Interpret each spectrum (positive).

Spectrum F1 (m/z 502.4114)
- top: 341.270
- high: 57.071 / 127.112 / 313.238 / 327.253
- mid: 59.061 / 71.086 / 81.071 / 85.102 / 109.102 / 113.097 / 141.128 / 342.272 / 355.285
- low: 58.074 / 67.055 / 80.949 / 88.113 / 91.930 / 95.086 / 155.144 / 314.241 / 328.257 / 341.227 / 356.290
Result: Likely formula C28H52O6 ([M+NH4]+, ion C28H56NO6+). Likely class: Glycerolipids. (p = 0.96). Retention 9.6 min.
Assigned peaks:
  57.071 = C4H9+
  67.055 = C5H7+
  71.086 = C5H11+
  81.071 = C6H9+
  85.102 = C6H13+
  95.086 = C7H11+
  109.102 = C8H13+
  113.097 = C7H13O+
  127.112 = C8H15O+
  141.128 = C9H17O+
  155.144 = C10H19O+
  313.238 = C18H33O4+ (C10H23NO2 lost)
  327.253 = C19H35O4+ (C9H21NO2 lost)
  341.270 = C20H37O4+ (C8H19NO2 lost)
  355.285 = C21H39O4+ (C7H17NO2 lost)

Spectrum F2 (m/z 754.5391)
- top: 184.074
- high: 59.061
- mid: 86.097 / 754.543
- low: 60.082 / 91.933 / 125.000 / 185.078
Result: PC 34:4, C42H76NO8P, [M+H]+; phosphatidylcholine by its class-specific fragments. Retention 9.8 min.
Assigned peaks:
  86.097 = C5H12N+
  125.000 = C2H6O4P+
  184.074 = C5H15NO4P+
  754.543 = C42H77NO8P+ (precursor)

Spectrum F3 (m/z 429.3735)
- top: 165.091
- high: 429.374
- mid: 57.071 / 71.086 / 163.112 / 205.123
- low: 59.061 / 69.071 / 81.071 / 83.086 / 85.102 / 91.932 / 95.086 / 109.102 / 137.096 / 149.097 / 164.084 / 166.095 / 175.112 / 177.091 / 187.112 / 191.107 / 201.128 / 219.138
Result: The ion is C29H49O2+. Likely class: Prenol lipids. (p = 0.99). Retention 9.8 min.
Assigned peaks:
  57.071 = C4H9+
  71.086 = C5H11+
  81.071 = C6H9+
  85.102 = C6H13+
  95.086 = C7H11+
  137.096 = C9H13O+
  149.097 = C10H13O+
  163.112 = C11H15O+
  165.091 = C10H13O2+
  175.112 = C12H15O+
  177.091 = C11H13O2+
  191.107 = C12H15O2+
  205.123 = C13H17O2+
  219.138 = C14H19O2+
  429.374 = C29H49O2+ (precursor)
Possible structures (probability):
  Cc1c(C)c2c(c(C)c1O)C=CC(C)(CCCC(C)CCCC(C)CCCC(C)C)O2 as [M+H]+: 0.12
  Tocopherylquinone, CC1=C(C)C(=O)C(CCC(C)(O)CCCC(C)CCCC(C)CCCC(C)C)=C(C)C1=O as [M+H-H2O]+: 0.09
  Cc1c(C)c2c(c(C)c1O)CCC(C)(CCCC(C)CCCC(C)CCCC(C)(C)O)O2 as [M+H-H2O]+: 0.04
  13-hydroxy-alpha-tocopherol, Cc1c(C)c2c(c(C)c1O)CCC(C)(CCCC(C)CCCC(C)CCCC(C)CO)O2 as [M+H-H2O]+: 0.03
  none of these: 0.72

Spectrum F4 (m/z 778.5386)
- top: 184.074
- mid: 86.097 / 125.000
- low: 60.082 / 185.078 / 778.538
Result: phosphatidylcholine; PC 36:6; C44H76NO8P; [M+H]+. Only the total of carbons and double bonds is known. Retention 10.0 min.
Assigned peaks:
  86.097 = C5H12N+
  125.000 = C2H6O4P+
  184.074 = C5H15NO4P+
  778.538 = C44H77NO8P+ (precursor)

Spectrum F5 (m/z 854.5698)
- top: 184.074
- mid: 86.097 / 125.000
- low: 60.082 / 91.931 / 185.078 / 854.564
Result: PC 42:10, C50H80NO8P, [M+H]+; phosphatidylcholine by its class-specific fragments. Retention 10.0 min.
Assigned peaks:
  60.082 = C3H10N+
  86.097 = C5H12N+
  125.000 = C2H6O4P+
  184.074 = C5H15NO4P+

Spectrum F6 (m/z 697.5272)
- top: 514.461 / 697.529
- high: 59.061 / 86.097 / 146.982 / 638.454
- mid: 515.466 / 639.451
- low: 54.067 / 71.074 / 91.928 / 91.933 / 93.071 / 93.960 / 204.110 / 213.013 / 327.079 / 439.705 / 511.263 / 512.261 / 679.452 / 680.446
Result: [M+Na]+ of SM 32:1;O2, C37H75N2O6P. (p = 0.96). Retention 10.1 min.
Assigned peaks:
  59.061 = C2H7N2+
  86.097 = C5H12N+
  514.461 = C32H61NNaO2+ (C5H14NO4P lost)
  638.454 = C34H66NNaO6P+ (C3H9N lost)
  639.451 = C33H65N2NaO6P+ (C4H10 lost)
  697.529 = C37H75N2NaO6P+ (precursor)

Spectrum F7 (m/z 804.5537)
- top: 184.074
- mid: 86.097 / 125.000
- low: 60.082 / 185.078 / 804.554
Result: [M+H]+ of PC 38:7, C46H78NO8P (rule-based lipid annotation). Retention 10.1 min.
Assigned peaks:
  86.097 = C5H12N+
  125.000 = C2H6O4P+
  184.074 = C5H15NO4P+
  804.554 = C46H79NO8P+ (precursor)

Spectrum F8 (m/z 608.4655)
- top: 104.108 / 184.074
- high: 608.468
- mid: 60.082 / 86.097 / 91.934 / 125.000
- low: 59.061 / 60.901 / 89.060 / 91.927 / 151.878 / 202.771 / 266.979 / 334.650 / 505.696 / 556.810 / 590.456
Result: Level 3: LPC 24:0 | C32H66NO7P | [M+H]+. Branching and the place of the chain on the backbone are not determined. Retention 10.1 min.
Assigned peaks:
  60.082 = C3H10N+
  86.097 = C5H12N+
  104.108 = C5H14NO+
  125.000 = C2H6O4P+
  184.074 = C5H15NO4P+
  590.456 = C32H65NO6P+ (H2O lost)
  608.468 = C32H67NO7P+ (precursor)

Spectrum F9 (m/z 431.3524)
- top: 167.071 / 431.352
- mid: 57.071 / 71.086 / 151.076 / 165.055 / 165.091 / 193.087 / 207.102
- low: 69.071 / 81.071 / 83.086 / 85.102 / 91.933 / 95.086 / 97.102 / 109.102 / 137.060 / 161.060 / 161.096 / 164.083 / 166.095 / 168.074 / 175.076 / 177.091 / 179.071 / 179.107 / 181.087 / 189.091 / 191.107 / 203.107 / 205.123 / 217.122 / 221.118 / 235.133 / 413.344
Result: The ion is C28H47O3+. Likely class: Prenol lipids. (p = 0.99). Retention 10.1 min.
Assigned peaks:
  57.071 = C4H9+
  69.071 = C5H9+
  71.086 = C5H11+
  81.071 = C6H9+
  83.086 = C6H11+
  85.102 = C6H13+
  95.086 = C7H11+
  97.102 = C7H13+
  109.102 = C8H13+
  137.060 = C8H9O2+
  151.076 = C9H11O2+
  165.055 = C9H9O3+
  165.091 = C10H13O2+
  167.071 = C9H11O3+
  175.076 = C11H11O2+
  177.091 = C11H13O2+
  179.071 = C10H11O3+
  179.107 = C11H15O2+
  181.087 = C10H13O3+
  189.091 = C12H13O2+
  193.087 = C11H13O3+
  203.107 = C13H15O2+
  207.102 = C12H15O3+
  221.118 = C13H17O3+
  413.344 = C28H45O2+ (H2O lost)
  431.352 = C28H47O3+ (precursor)

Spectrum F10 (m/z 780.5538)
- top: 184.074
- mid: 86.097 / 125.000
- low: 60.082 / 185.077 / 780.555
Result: phosphatidylcholine; PC 36:5; C44H78NO8P; [M+H]+. Retention 10.1 min.
Assigned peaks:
  86.097 = C5H12N+
  125.000 = C2H6O4P+
  184.074 = C5H15NO4P+
  780.555 = C44H79NO8P+ (precursor)

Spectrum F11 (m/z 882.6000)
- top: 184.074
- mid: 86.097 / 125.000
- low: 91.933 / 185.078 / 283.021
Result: [M+H]+ of PC 44:10, C52H84NO8P (rule-based lipid annotation). Retention 10.2 min.
Assigned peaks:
  86.097 = C5H12N+
  125.000 = C2H6O4P+
  184.074 = C5H15NO4P+

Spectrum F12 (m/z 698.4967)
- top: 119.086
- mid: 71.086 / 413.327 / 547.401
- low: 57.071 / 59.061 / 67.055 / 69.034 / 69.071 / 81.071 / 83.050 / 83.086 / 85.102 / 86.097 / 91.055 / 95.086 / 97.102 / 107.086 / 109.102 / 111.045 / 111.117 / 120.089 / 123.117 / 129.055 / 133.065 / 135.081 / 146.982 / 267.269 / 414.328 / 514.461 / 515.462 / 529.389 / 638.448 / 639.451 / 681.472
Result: Likely formula C42H64O7 ([M+NH4]+, ion C42H68NO7+). (p = 0.91). Retention 10.3 min.
Assigned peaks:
  57.071 = C4H9+
  67.055 = C5H7+
  71.086 = C5H11+
  81.071 = C6H9+
  83.050 = C5H7O+
  83.086 = C6H11+
  85.102 = C6H13+
  91.055 = C7H7+
  95.086 = C7H11+
  97.102 = C7H13+
  107.086 = C8H11+
  109.102 = C8H13+
  111.045 = C6H7O2+
  119.086 = C9H11+
  129.055 = C6H9O3+
  135.081 = C9H11O+
  267.269 = C18H35O+
  413.327 = C24H45O5+
  515.462 = C38H59+ (C4H9NO7 lost)
  529.389 = C33H53O5+ (C9H15NO2 lost)
  547.401 = C33H55O6+ (C9H13NO lost)
Possible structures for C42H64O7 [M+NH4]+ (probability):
  CCCCCCCCCCCCCCCCCC(=O)OCC(O)C1OC(c2ccc(C)c(C)c2)OC2COC(c3ccc(C)c(C)c3)OC21: 0.47
  none of these: 0.53

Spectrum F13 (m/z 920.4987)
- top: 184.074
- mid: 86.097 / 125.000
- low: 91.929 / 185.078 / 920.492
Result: Unknown. Retention 10.3 min.

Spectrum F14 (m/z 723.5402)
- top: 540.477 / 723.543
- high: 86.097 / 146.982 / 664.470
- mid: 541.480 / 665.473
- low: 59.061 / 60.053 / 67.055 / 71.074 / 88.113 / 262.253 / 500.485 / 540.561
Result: [M+Na]+ of SM 34:2;O2, C39H77N2O6P. (p = 0.96). Retention 10.5 min.
Assigned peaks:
  59.061 = C2H7N2+
  86.097 = C5H12N+
  88.113 = C5H14N+
  664.470 = C36H68NNaO6P+ (C3H9N lost)
  723.543 = C39H77N2NaO6P+ (precursor)

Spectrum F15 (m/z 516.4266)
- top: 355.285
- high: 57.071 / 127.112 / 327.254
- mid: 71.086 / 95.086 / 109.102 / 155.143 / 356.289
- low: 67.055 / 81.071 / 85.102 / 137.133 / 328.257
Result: Likely formula C29H54O6 ([M+NH4]+, ion C29H58NO6+). Likely class: Glycerolipids. (p = 0.99). Retention 10.5 min.
Assigned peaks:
  57.071 = C4H9+
  67.055 = C5H7+
  71.086 = C5H11+
  81.071 = C6H9+
  85.102 = C6H13+
  95.086 = C7H11+
  109.102 = C8H13+
  127.112 = C8H15O+
  155.143 = C10H19O+
  327.254 = C19H35O4+ (C10H23NO2 lost)
  355.285 = C21H39O4+ (C8H19NO2 lost)

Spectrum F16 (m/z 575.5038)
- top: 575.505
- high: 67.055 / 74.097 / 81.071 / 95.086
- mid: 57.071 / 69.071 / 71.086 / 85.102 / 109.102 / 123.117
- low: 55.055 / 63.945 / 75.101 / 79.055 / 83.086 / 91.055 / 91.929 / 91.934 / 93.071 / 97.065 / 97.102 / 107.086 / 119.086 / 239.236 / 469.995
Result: The ion is C37H67O4+. Likely class: Glycerolipids. (p = 1.00). Retention 10.5 min.
Assigned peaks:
  55.055 = C4H7+
  57.071 = C4H9+
  67.055 = C5H7+
  69.071 = C5H9+
  71.086 = C5H11+
  79.055 = C6H7+
  81.071 = C6H9+
  83.086 = C6H11+
  85.102 = C6H13+
  91.055 = C7H7+
  93.071 = C7H9+
  95.086 = C7H11+
  97.065 = C6H9O+
  97.102 = C7H13+
  107.086 = C8H11+
  109.102 = C8H13+
  119.086 = C9H11+
  123.117 = C9H15+
  575.505 = C37H67O4+ (precursor)

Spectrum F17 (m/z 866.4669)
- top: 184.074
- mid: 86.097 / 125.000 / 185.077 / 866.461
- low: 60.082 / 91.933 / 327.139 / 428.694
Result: Not annotated. Retention 10.6 min.

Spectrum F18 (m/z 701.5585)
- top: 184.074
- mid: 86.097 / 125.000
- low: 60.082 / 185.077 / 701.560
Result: sphingomyelin; SM 34:2;O2; C39H77N2O6P; [M+H]+. Retention 10.6 min.
Assigned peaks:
  86.097 = C5H12N+
  125.000 = C2H6O4P+
  184.074 = C5H15NO4P+
  701.560 = C39H78N2O6P+ (precursor)

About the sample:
Organism: Homo sapiens
Acquired on: Q-Exactive
Preparation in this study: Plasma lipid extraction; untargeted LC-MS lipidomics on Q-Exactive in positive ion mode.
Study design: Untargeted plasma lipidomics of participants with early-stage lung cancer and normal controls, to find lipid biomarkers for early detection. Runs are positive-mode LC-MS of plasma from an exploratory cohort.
Method: positive mode LC-MS, Q-Exactive
Clinical group: early-stage lung cancer
Material: plasma
Project: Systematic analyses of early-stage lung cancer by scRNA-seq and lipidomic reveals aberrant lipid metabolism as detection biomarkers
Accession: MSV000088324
